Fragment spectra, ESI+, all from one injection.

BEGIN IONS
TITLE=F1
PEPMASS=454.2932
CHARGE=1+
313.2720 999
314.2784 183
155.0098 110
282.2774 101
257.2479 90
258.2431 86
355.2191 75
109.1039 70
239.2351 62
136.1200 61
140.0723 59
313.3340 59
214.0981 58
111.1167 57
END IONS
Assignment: lysophosphatidylethanolamine; LPE 16:0; C21H44NO7P; [M+H]+. Branching and the place of the chain on the backbone are not determined. tR 6.1 min.
Fragment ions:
- 313.2720 C19H37O3+
- 282.2774 C18H36NO+
- 258.2431 C15H32NO2+
- 257.2479 C16H33O2+
- 239.2351 C16H31O+
- 155.0098 C3H8O5P+
- 111.1167 C8H15+

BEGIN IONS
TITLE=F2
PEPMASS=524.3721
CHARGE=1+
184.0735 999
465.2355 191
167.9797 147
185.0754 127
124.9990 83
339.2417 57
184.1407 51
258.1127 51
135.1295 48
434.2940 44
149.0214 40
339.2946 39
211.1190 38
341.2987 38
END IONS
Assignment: The ion is C26H55NO7P+. Class: Glycerophospholipids. tR 6.8 min.
Fragment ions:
- 184.0735 C5H15NO4P+
- 124.9990 C2H6O4P+

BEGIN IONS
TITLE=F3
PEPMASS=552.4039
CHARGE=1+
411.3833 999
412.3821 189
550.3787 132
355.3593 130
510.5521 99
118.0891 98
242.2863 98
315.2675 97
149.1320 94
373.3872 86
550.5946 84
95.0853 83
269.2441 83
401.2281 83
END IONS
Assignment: Fragments are those of a lysophosphatidylethanolamine. Mass fits LPE 23:0, C28H58NO7P, as [M+H]+. tR 8.5 min.
Fragment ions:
- 411.3833 C26H51O3+
- 149.1320 C11H17+
- 95.0853 C7H11+

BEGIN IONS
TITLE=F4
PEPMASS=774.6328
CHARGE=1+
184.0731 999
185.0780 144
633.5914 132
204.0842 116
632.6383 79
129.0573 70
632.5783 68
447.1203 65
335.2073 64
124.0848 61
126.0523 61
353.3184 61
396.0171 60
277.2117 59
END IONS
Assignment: [M+H]+ of PC O-36:1, C44H88NO7P (rule-based lipid annotation). tR 8.6 min.
Fragment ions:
- 633.5914 C38H82O4P+
- 353.3184 C26H41+
- 184.0731 C5H15NO4P+

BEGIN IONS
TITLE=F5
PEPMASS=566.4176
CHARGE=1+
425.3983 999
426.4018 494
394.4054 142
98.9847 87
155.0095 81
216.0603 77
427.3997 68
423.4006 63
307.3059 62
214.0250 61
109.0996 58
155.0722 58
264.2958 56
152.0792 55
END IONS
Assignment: [M+H]+ of LPE 24:0, C29H60NO7P (rule-based lipid annotation). tR 9.4 min.
Fragment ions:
- 425.3983 C27H53O3+
- 394.4054 C26H52NO+
- 155.0095 C3H8O5P+
- 98.9847 H4O4P+

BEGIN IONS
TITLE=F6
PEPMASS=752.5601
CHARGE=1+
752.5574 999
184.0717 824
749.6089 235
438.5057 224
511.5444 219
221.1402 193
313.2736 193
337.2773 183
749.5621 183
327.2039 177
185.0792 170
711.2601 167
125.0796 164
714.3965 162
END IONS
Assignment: The ion is best explained as C43H79NO7P+. tR 10.1 min.
Fragment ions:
- 752.5574 C43H79NO7P+ (precursor)
- 511.5444 C34H71O2+
- 438.5057 C30H64N+
- 337.2773 C24H35N+•
- 313.2736 C19H37O3+
- 184.0717 C9H12O4+•

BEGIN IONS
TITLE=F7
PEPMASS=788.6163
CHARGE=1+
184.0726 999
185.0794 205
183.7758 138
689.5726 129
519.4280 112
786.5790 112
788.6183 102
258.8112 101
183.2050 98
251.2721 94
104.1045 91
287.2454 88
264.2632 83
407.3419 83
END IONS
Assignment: PC 36:1, C44H86NO8P, [M+H]+; phosphatidylcholine by its class-specific fragments. tR 10.6 min.
Fragment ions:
- 788.6183 C44H87NO8P+ (precursor)
- 251.2721 C18H35+
- 185.0794 C9H13O4+
- 184.0726 C5H15NO4P+

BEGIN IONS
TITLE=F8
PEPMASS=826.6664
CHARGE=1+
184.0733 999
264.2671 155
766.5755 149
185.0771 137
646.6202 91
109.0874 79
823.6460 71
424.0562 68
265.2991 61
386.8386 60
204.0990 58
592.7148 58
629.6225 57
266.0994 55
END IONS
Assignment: [M+H]+ of PC O-40:3, C48H92NO7P (rule-based lipid annotation). Sum composition; the individual chains are not resolved. tR 13.3 min.
Fragment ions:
- 629.6225 C43H81O2+
- 264.2671 C18H34N+
- 184.0733 C5H15NO4P+

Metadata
Species named by the depositors: Pseudomonas aeruginosa group
Instrument: maXis
Sample: setting: pH 6; material: sputum culture in artificial CF medium
Project: WinCF pH Experiments
Keywords: cystic fibrosis
